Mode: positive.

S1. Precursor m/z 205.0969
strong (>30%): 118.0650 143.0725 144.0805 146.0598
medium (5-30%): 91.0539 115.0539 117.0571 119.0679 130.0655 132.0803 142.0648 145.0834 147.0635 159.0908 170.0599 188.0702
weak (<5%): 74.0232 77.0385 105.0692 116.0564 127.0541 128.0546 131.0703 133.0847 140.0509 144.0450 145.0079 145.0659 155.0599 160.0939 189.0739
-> [M+H]+ of Tryptophan (C11H12N2O2); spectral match. NC(Cc1c[nH]c2ccccc12)C(=O)O Stereochemistry is not determined. tR 1.4 min.

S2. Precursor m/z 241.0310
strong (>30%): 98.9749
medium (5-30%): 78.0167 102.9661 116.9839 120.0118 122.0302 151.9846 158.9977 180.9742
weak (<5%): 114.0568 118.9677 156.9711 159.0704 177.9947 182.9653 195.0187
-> Cystine, NC(CSSCC(N)C(=O)O)C(=O)O or a close isomer (C6H12N2O4S2, [M+H]+). Likely class: Carboxylic acids and derivatives. tR 1.4 min.
Ranked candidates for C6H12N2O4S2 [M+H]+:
  35% Cystine, NC(CSSCC(N)C(=O)O)C(=O)O
  65% none of these

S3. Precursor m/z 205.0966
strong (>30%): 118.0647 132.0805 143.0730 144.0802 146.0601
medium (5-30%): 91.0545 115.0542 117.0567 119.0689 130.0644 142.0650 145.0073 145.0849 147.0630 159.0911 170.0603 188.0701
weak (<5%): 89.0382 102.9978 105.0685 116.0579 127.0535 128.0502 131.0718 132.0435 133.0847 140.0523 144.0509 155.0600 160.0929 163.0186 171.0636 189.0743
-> Tryptophan, C11H12N2O2, [M+H]+, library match (level 2). SMILES NC(Cc1c[nH]c2ccccc12)C(=O)O. tR 1.2 min.

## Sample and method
MS platform: impact
Run type: medium control
Time: 72 h
Medium: Winstanley artificial sputum medium
Setting: static 24-well plate, 37 C
Data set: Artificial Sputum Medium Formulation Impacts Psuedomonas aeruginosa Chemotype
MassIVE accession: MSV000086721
